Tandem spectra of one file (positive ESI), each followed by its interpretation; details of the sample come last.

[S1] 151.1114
53.0388 (24) C4H5+ (loss of C6H10O), 67.0542 (18) C5H7+ (loss of C5H8O), 69.0698 (26) C5H9+ (loss of C5H6O), 81.0334 (100) C5H5O+ (loss of C5H10), 81.0697 (17) C6H9+ (loss of C4H6O), 83.0490 (9) C5H7O+ (loss of C5H8), 95.0490 (23) C6H7O+ (loss of C4H8), 105.0697 (7) C8H9+ (loss of C2H6O), 110.0599 (9), 151.1115 (27) precursor
ID: The ion is C10H15O+. Elutes at 405 s.

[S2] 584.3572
69.0699 (54) C5H9+, 81.0698 (35) C6H9+, 107.0854 (38) C8H11+, 134.0446 (100) C4H8NO4+, 173.0958 (43) C12H13O+, 175.1115 (54) C12H15O+, 268.1692 (71) C18H22NO+, 377.3193 (39) C28H41+, 566.3454 (46) C34H48NO6+ (loss of H2O), 584.3573 (50) precursor
ID: Best ion formula, uncertain: C34H50NO7+. Elutes at 435 s.

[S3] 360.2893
69.0699 (2) C5H9+, 83.0853 (1) C6H11+, 217.1459 (1), 236.1550 (1), 314.2835 (1) C22H36N+ (loss of CH2O2), 332.2941 (8) C22H38NO+ (loss of CO), 333.2977 (1), 342.2782 (10) C23H36NO+ (loss of H2O), 343.2817 (1), 360.2888 (100) precursor
ID: The ion is C23H38NO2+. Elutes at 435 s.

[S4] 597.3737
81.0698 (2) C6H9+, 95.0854 (1) C7H11+, 292.2632 (1), 315.1922 (2) C18H28NaO3+, 333.2029 (3) C18H30NaO4+, 535.3749 (18) C33H52NaO4+ (loss of CH2O3), 536.3792 (3), 553.3859 (4) C33H54NaO5+ (loss of CO2), 579.3635 (2) C34H52NaO6+ (loss of H2O), 597.3750 (100) precursor
ID: C34H54NaO7+; most likely C34H54O7 as [M+Na]+. No structure assigned. Elutes at 439 s.

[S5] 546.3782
69.0699 (22) C5H9+, 83.0854 (7) C6H11+, 88.0392 (7), 134.0446 (19), 157.1009 (21) C12H13+, 159.1165 (20) C12H15+, 171.1165 (6) C13H15+, 377.3193 (100) C28H41+, 378.3227 (15), 395.3313 (7) C28H43O+
ID: The ion is best explained as C32H52NO6+. Elutes at 402 s.

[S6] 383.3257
69.0698 (2) C5H9+, 81.0697 (2), 83.0602 (46) C4H7N2+, 83.0853 (2), 95.0853 (2), 348.2884 (1), 366.2991 (4) C22H40NO3+ (loss of NH3), 383.3257 (100) precursor
ID: Best ion formula, uncertain: C22H43N2O3+. Elutes at 372 s.

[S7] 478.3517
69.0699 (96) C5H9+, 83.0854 (58) C6H11+, 121.0647 (34) C8H9O+, 125.1323 (29) C9H17+, 191.1064 (44) C12H15O2+, 305.2470 (100) C20H33O2+, 397.3095 (42) C27H41O2+ (loss of CH7NO3), 425.3040 (55) C28H41O3+ (loss of 2 H2O + NH3), 443.3150 (76) C28H43O4+ (loss of H2O + NH3), 461.3251 (35) C28H45O5+ (loss of NH3)
ID: The ion is C28H48NO5+. Elutes at 426 s.

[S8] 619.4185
71.0855 (86) C5H11+, 81.0698 (63) C6H9+, 83.0854 (43) C6H11+, 99.0802 (62) C6H11O+, 109.0646 (55) C7H9O+, 137.0595 (100) C8H9O2+, 139.0751 (43) C8H11O2+, 293.2109 (52) C18H29O3+, 415.2838 (64) C26H39O4+, 583.3970 (71) C36H55O6+ (loss of 2 H2O)
ID: C36H59O8+; most likely C36H58O8 as [M+H]+. No structure assigned. Elutes at 431 s.

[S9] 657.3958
293.2112 (2), 329.1717 (51) C18H26NaO4+, 330.1748 (5), 347.1467 (4) C17H24NaO6+, 351.2133 (9) C18H32NaO5+, 365.1615 (5), 388.1792 (3), 453.2597 (2), 639.3845 (4) C36H56NaO8+ (loss of H2O), 657.3953 (100) precursor
ID: C36H58NaO9+; most likely C36H58O9 as [M+Na]+. No structure assigned. Elutes at 372 s.

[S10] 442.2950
69.0699 (16) C5H9+, 81.0698 (14) C6H9+, 120.0806 (100) C8H10N+, 132.0442 (49) C8H6NO+, 150.0547 (93) C8H8NO2+, 166.0860 (43) C9H12NO2+, 272.1642 (14) C17H22NO2+, 277.2157 (24) C18H29O2+, 293.2110 (11) C18H29O3+, 396.2890 (16) C26H38NO2+ (loss of CH2O2)
ID: C27H40NO4+; most likely C27H39NO4 as [M+H]+. No structure assigned. Class: Carboxylic acids and derivatives. Elutes at 415 s.

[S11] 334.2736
69.0699 (67) C5H9+, 95.0854 (24) C7H11+, 107.0854 (30) C8H11+, 109.1010 (46) C8H13+, 176.1067 (32) C11H14NO+, 190.1224 (100) C12H16NO+, 192.1380 (70) C12H18NO+, 277.2157 (29) C18H29O2+ (loss of C3H7N), 316.2627 (77) C21H34NO+ (loss of H2O), 334.2733 (89) precursor
ID: C21H36NO2+; most likely C21H35NO2 as [M+H]+. No structure assigned. Elutes at 406 s.

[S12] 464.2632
81.0698 (27) C6H9+, 109.0647 (54) C7H9O+, 137.0596 (100) C8H9O2+, 139.0726 (35), 188.0703 (26) C11H10NO2+, 201.1635 (67) C15H21+, 220.1328 (28) C13H18NO2+, 383.2206 (38) C24H31O4+ (loss of CH7NO3), 411.2159 (48) C25H31O5+ (loss of 2 H2O + NH3), 429.2260 (33) C25H33O6+ (loss of H2O + NH3)
ID: The ion is C25H38NO7+. Elutes at 399 s.

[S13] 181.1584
67.0542 (16) C5H7+, 81.0698 (65) C6H9+, 83.0854 (22) C6H11+ (loss of C6H10O), 93.0698 (13) C7H9+ (loss of C5H12O), 95.0854 (24) C7H11+ (loss of C5H10O), 97.1010 (11) C7H13+ (loss of C5H8O), 107.0854 (23) C8H11+ (loss of C4H10O), 121.1010 (26), 163.1478 (60) C12H19+ (loss of H2O), 181.1583 (100) precursor
ID: The ion is C12H21O+. Elutes at 420 s.

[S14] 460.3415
69.0699 (100) C5H9+, 83.0854 (44) C6H11+, 125.1323 (33) C9H17+, 188.1067 (30) C12H14NO+, 190.1224 (57) C12H16NO+, 206.1173 (43) C12H16NO2+, 315.2557 (40) C21H33NO+•, 333.2655 (79) C21H35NO2+•, 442.3314 (36) C28H44NO3+ (loss of H2O), 460.3423 (76) precursor
ID: The ion is C28H46NO4+. Elutes at 428 s.

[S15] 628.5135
60.0446 (78) C2H6NO+, 81.0698 (7) C6H9+, 95.0854 (9) C7H11+, 97.1010 (8) C7H13+, 280.2628 (16) C18H34NO+, 298.2735 (19) C18H36NO2+, 316.2839 (100) C18H38NO3+, 317.2870 (10), 351.1833 (10), 628.5126 (17) precursor
ID: C36H70NO7+; most likely C36H69NO7 as [M+H]+. No structure assigned. Elutes at 416 s.

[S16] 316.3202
57.0701 (1) C4H9+, 60.0445 (1) C2H6NO+, 70.0650 (2) C4H8N+, 71.0855 (1) C5H11+, 72.0443 (1), 88.0755 (5) C4H10NO+, 102.0911 (1) C5H12NO+, 106.0860 (5) C4H12NO2+, 298.3094 (4) C19H40NO+ (loss of H2O), 316.3200 (100) precursor
ID: Level 3: related to the [M+H]+ ion of Lauryldiethanolamine, CCCCCCCCCCCCN(CCO)CCO, with +C3H6 (+42.0470 Da). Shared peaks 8, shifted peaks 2. Likely C19H41NO2, observed as [M+H]+. Likely change: C3H6 more (longer chain). Treat the relationship as a lead only. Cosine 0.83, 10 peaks. Elutes at 374 s.

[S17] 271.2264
69.0699 (54) C5H9+, 71.0855 (87) C5H11+, 81.0698 (44) C6H9+, 83.0854 (47) C6H11+, 95.0854 (51) C7H11+, 97.1011 (50) C7H13+, 99.0803 (100) C6H11O+, 121.1010 (39), 217.1947 (36) C16H25+ (loss of 3 H2O), 271.2269 (98) precursor
ID: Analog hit: FA 18:2;O | [M+H]+ | delta -26.0157 | -C2H2. (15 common, 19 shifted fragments) So [M+H]+ of C16H30O3. Reads as C2H2 fewer. Treat the relationship as a lead only. Elutes at 395 s.

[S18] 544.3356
69.0699 (9) C5H9+, 81.0698 (5) C6H9+, 83.0854 (8) C6H11+, 86.0963 (34) C5H12N+, 95.0854 (6) C7H11+, 146.9815 (100) C2H5NaO4P+, 339.2885 (33) C21H39O3+, 485.2629 (52) C23H43NaO7P+ (loss of C3H9N), 486.2662 (7), 544.3370 (38) precursor
ID: The ion is C26H52NNaO7P+. Class: Glycerophospholipids. Elutes at 392 s.

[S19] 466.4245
62.0602 (17) C2H8NO+, 85.0647 (6) C5H9O+, 102.0912 (19) C5H12NO+, 123.1166 (4) C9H15+, 309.2782 (37) C20H37O2+, 310.2818 (4), 326.3047 (11) C20H40NO2+, 366.3357 (65) C23H44NO2+, 367.3390 (8), 466.4244 (100) precursor
ID: C29H56NO3+; most likely C29H55NO3 as [M+H]+. No structure assigned. Elutes at 447 s.
Possible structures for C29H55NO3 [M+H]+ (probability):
CCCCCCCCC=CCCCCCCCC(=O)OCCN1C(C)(C)CC(O)CC1(C)C (in silico) 18%
none of these 82%

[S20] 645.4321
177.0880 (2), 207.0986 (2), 315.1922 (2) C18H28NaO3+, 317.2080 (4) C18H30NaO3+, 333.2028 (42) C18H30NaO4+, 334.2060 (5), 335.2184 (49) C18H32NaO4+, 336.2218 (5), 627.4163 (2), 645.4312 (100) precursor
ID: C36H62NaO8+; most likely C36H62O8 as [M+Na]+. No structure assigned. Elutes at 448 s.

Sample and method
Organism or sample type: Alternaria
MS platform: Q Exactive
Extract: ethyl acetate
Material: fungal culture extract
Method: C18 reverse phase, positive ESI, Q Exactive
Time: 3 weeks
Data set: Chemical and Genetic Fungal Diversity
